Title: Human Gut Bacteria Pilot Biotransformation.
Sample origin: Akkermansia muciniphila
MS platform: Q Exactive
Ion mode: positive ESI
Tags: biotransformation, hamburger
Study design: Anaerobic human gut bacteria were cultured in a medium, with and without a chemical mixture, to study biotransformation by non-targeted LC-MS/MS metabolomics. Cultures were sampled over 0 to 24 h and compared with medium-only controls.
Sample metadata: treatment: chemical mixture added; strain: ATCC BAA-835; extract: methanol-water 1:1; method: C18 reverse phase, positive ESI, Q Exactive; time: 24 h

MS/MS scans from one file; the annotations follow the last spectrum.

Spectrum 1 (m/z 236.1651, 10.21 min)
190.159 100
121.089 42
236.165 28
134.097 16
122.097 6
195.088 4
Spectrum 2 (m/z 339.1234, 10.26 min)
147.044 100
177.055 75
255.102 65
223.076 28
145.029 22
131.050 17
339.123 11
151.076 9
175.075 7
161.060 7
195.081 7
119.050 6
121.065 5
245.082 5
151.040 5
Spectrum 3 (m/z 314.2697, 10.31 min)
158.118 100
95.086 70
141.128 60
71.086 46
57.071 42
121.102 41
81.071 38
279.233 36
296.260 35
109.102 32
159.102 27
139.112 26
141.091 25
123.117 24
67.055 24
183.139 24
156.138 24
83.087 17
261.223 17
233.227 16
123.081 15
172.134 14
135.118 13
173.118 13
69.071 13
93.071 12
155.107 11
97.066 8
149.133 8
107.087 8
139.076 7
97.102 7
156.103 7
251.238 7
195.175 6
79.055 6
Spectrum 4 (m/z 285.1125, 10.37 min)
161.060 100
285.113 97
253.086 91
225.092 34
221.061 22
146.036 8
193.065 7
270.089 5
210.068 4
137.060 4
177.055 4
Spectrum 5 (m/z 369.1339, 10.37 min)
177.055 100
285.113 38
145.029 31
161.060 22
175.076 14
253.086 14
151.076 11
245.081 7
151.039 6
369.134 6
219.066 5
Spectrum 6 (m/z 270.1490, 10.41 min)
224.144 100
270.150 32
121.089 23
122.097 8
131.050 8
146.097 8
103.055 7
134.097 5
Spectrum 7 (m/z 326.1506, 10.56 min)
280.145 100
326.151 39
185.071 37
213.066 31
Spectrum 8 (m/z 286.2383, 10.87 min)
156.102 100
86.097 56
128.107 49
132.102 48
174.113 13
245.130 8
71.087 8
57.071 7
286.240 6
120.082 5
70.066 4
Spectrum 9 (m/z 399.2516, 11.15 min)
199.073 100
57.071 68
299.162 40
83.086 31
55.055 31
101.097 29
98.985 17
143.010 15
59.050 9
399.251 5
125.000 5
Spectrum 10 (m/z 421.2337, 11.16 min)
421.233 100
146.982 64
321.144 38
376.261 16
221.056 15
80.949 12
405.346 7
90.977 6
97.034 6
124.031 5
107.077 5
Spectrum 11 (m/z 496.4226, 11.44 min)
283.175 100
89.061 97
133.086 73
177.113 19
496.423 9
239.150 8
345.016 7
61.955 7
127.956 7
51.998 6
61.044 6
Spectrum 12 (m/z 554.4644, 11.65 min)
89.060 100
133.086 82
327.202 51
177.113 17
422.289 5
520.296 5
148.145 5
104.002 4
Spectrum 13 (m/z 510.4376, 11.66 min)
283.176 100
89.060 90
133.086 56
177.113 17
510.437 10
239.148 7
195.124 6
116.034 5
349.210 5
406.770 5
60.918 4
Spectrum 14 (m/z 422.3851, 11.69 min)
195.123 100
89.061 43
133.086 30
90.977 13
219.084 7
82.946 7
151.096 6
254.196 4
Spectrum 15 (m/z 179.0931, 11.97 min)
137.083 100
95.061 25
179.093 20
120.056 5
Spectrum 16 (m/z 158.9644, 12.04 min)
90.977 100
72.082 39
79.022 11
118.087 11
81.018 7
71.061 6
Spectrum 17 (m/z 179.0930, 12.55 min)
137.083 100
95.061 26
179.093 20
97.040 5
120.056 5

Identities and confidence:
1 (236.1651): C14H22NO2+; most likely C14H21NO2 as [M+H]+. No structure assigned. Likely class: Carboxylic acids and derivatives.
Peak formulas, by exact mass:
- 236.165: C14H22NO2+ precursor
- 190.159: C13H20N+ loss of CH2O2
- 134.097: C9H12N+
- 122.097: C8H12N+
- 121.089: C8H11N+•
Ranked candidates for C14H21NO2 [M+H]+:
- 2-(2,6-dimethylanilino)-4-methylpentanoic acid, Cc1cccc(C)c1NC(CC(C)C)C(=O)O, p=0.11
- 2-(3,5-dimethylanilino)-4-methylpentanoic acid, Cc1cc(C)cc(NC(CC(C)C)C(=O)O)c1, p=0.06
- none of these, p=0.83
2 (339.1234): [M+H]+, C20H18O5, C(C(=O)C=Cc1ccc(O)cc1)C(=O)C=Cc1ccc(O)c(OC)c1, Demethoxycurcumin [level 2]. Class: Diarylheptanoids.
Peak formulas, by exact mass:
- 339.123: C20H19O5+ precursor
- 255.102: C16H15O3+ loss of C4H4O2
- 223.076: C15H11O2+
- 195.081: C14H11O+
- 177.055: C10H9O3+ feruloyl acylium
- 175.075: C11H11O2+
- 161.060: C10H9O2+ (piece *CC(=O)C=Cc1ccc(O)cc1)
- 151.076: C9H11O2+
- 151.040: C8H7O3+
- 147.044: C9H7O2+ coumaroyl acylium
- 145.029: C9H5O2+
- 131.050: C9H7O+
- 121.065: C8H9O+ (piece *C=Cc1ccc(O)cc1)
- 119.050: C8H7O+ (piece *C=Cc1ccc(O)cc1)
3 (314.2697): The ion is C18H36NO3+.
Peak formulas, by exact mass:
- 296.260: C18H34NO2+ loss of H2O
- 279.233: C18H31O2+ loss of H2O + NH3
- 261.223: C18H29O+ loss of 2 H2O + NH3
- 251.238: C17H31O+ loss of CH5NO2
- 233.227: C17H29+ loss of CH7NO3
- 195.175: C13H23O+
- 183.139: C11H19O2+
- 173.118: C9H17O3+
- 172.134: C9H18NO2+
- 159.102: C8H15O3+
- 158.118: C8H16NO2+
- 156.138: C9H18NO+
- 156.103: C8H14NO2+
- 155.107: C9H15O2+
- 149.133: C11H17+
- 141.128: C9H17O+
- 141.091: C8H13O2+
- 139.112: C9H15O+
- 139.076: C8H11O2+
- 135.118: C10H15+
- 123.117: C9H15+
- 123.081: C8H11O+
- 121.102: C9H13+
- 109.102: C8H13+
- 107.087: C8H11+
- 97.102: C7H13+
- 97.066: C6H9O+
- 95.086: C7H11+
- 93.071: C7H9+
- 83.087: C6H11+
- 81.071: C6H9+
- 79.055: C6H7+
- 71.086: C5H11+
- 69.071: C5H9+
- 67.055: C5H7+
- 57.071: C4H9+
4 (285.1125): The ion is C17H17O4+.
Peak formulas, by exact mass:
- 285.113: C17H17O4+ precursor
- 253.086: C16H13O3+ loss of CH4O
- 225.092: C15H13O2+ loss of C2H4O2
- 221.061: C15H9O2+ loss of C2H8O2
- 193.065: C14H9O+ loss of C3H8O3
- 177.055: C10H9O3+
- 161.060: C10H9O2+
- 137.060: C8H9O2+
5 (369.1339): [M+H]+, C21H20O6, COc1cc(C=CC(=O)CC(=O)C=Cc2ccc(O)c(OC)c2)ccc1O, curcumin [level 2] Alternative with the same formula: COc1ccc(C=CC(=O)CC(=O)C=Cc2cccc(O)c2OC)cc1O. (Phenylpropanoids and polyketides > Diarylheptanoids).
Peak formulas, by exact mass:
- 369.134: C21H21O6+ precursor
- 285.113: C17H17O4+ loss of C4H4O2
- 253.086: C16H13O3+
- 245.081: C14H13O4+
- 219.066: C12H11O4+
- 177.055: C10H9O3+
- 175.076: C11H11O2+
- 161.060: C10H9O2+
- 151.076: C9H11O2+
- 151.039: C8H7O3+
- 145.029: C9H5O2+
6 (270.1490): C17H20NO2+; most likely C17H19NO2 as [M+H]+. No structure assigned. Likely class: Carboxylic acids and derivatives.
Peak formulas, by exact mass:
- 270.150: C17H20NO2+ precursor
- 224.144: C16H18N+ loss of CH2O2
- 146.097: C10H12N+
- 134.097: C9H12N+
- 131.050: C9H7O+
- 122.097: C8H12N+
- 121.089: C8H11N+•
- 103.055: C8H7+
Ranked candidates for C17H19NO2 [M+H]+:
- Cc1cc(C)cc(NC(Cc2ccccc2)C(=O)O)c1 (in silico), p=0.12
- 2-(3,4-dimethylanilino)-3-phenylpropanoic acid, Cc1ccc(NC(Cc2ccccc2)C(=O)O)cc1C, p=0.03
- 2-(2,6-dimethylanilino)-3-phenylpropanoic acid, Cc1cccc(C)c1NC(Cc1ccccc1)C(=O)O, p=0.03
- none of these, p=0.82
7 (326.1506): C18H20N3O3+; most likely C18H19N3O3 as [M+H]+. No structure assigned.
Peak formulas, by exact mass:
- 326.151: C18H20N3O3+ precursor
- 280.145: C17H18N3O+ loss of CH2O2
- 213.066: C12H9N2O2+
- 185.071: C11H9N2O+
Ranked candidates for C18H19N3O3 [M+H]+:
- CCC(C)C(NC(=O)c1cc2c(cn1)[nH]c1ccccc12)C(=O)O, p=0.05
- CC(C)CC(NC(=O)c1nccc2c1[nH]c1ccccc12)C(=O)O (in silico), p=0.04
- CC(C)CC(NC(=O)c1cc2c(cn1)[nH]c1ccccc12)C(=O)O, p=0.03
- none of these, p=0.88
8 (286.2383): C16H32NO3+; most likely C16H31NO3 as [M+H]+. No structure assigned. Likely class: Carboxylic acids and derivatives.
Peak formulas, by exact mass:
- 286.240: C16H32NO3+ precursor
- 174.113: C8H16NO3+
- 156.102: C8H14NO2+
- 132.102: C6H14NO2+
- 128.107: C7H14NO+
- 120.082: C8H10N+
- 86.097: C5H12N+
- 71.087: C5H11+
- 70.066: C4H8N+
- 57.071: C4H9+
Ranked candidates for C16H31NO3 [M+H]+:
- Leu-C10:0, CCCCCCCCCC(=O)NC(CC(C)C)C(=O)O, p=0.41
- none of these, p=0.59
9 (399.2516): Tri(butoxyethyl)phosphate, CCCCOCCOP(=O)(OCCOCCCC)OCCOCCCC; C18H39O7P, [M+H]+. No standard was run. Likely class: Organic phosphoric acids and derivatives.
Peak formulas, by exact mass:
- 399.251: C18H40O7P+ precursor
- 299.162: C12H28O6P+ (piece *OP(=O)(OCCOCCCC)OCCOCCCC)
- 199.073: C6H16O5P+
- 143.010: C2H8O5P+
- 125.000: C2H6O4P+
- 101.097: C6H13O+ (piece *CCOCCCC)
- 98.985: H4O4P+
- 83.086: C6H11+
- 59.050: C3H7O+
- 57.071: C4H9+ (piece *CCCC)
- 55.055: C4H7+
Ranked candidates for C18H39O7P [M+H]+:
- Tri(butoxyethyl)phosphate, CCCCOCCOP(=O)(OCCOCCCC)OCCOCCCC, p=0.97
- none of these, p=0.03
10 (421.2337): C18H39NaO7P+; most likely C18H39O7P as [M+Na]+. No structure assigned. Likely class: Organic phosphoric acids and derivatives.
Peak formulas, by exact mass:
- 421.233: C18H39NaO7P+ precursor
- 321.144: C12H27NaO6P+
- 221.056: C6H15NaO5P+
- 146.982: C2H5NaO4P+
Ranked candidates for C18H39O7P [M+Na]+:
- Tri(butoxyethyl)phosphate, CCCCOCCOP(=O)(OCCOCCCC)OCCOCCCC, p=0.16
- none of these, p=0.84
11 (496.4226): C26H58NO7+; most likely C26H54O7 as [M+NH4]+. No structure assigned. Likely class: Organooxygen compounds.
Peak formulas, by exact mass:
- 496.423: C26H58NO7+ precursor
- 283.175: C12H27O7+
- 239.150: C10H23O6+
Ranked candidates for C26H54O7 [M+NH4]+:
- 3,6,9,12,15,18-Hexaoxadotriacontan-1-ol, CCCCCCCCCCCCCCOCCOCCOCCOCCOCCOCCO, p=0.30
- CCCCCCCCCCCCC(C)OCCOCCOCCOCCOCCOCCO (in silico), p=0.07
- none of these, p=0.63
12 (554.4644): C29H64NO8+; most likely C29H60O8 as [M+NH4]+. No structure assigned.
Peak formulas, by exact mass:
- 327.202: C14H31O8+
Ranked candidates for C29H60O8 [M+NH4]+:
- CCCCCCCCCCCCCCCOCCOCCOCCOCCOCCOCCOCCO, p=0.24
- CCCCCCCCCCCCCC(C)OCCOCCOCCOCCOCCOCCOCCO (in silico), p=0.06
- none of these, p=0.70
13 (510.4376): C27H60NO7+; most likely C27H56O7 as [M+NH4]+. No structure assigned.
Peak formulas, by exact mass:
- 510.437: C27H60NO7+ precursor
- 283.176: C12H27O7+
- 195.124: C8H19O5+
Ranked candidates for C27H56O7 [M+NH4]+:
- CCCCCCCCCCCCCCCOCCOCCOCCOCCOCCOCCO, p=0.36
- CCCCCCCCCCCCCC(C)OCCOCCOCCOCCOCCOCCO (in silico), p=0.07
- none of these, p=0.57
14 (422.3851): C23H52NO5+; most likely C23H48O5 as [M+NH4]+. No structure assigned.
Peak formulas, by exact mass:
- 195.123: C8H19O5+
- 151.096: C6H15O4+
Ranked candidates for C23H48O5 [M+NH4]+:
- 2-[2-[2-(2-pentadecoxyethoxy)ethoxy]ethoxy]ethanol, CCCCCCCCCCCCCCCOCCOCCOCCOCCO, p=0.48
- none of these, p=0.52
15 (179.0931): The ion is C8H11N4O+.
Peak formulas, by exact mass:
- 179.093: C8H11N4O+ precursor
- 137.083: C6H9N4+ loss of C2H2O
- 120.056: C6H6N3+ loss of C2H5NO
- 95.061: C5H7N2+ loss of C3H4N2O
16 (158.9644): Unassigned.
17 (179.0930): The ion is C8H11N4O+.
Peak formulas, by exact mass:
- 179.093: C8H11N4O+ precursor
- 137.083: C6H9N4+ loss of C2H2O
- 120.056: C6H6N3+ loss of C2H5NO
- 97.040: C4H5N2O+ loss of C4H6N2
- 95.061: C5H7N2+ loss of C3H4N2O
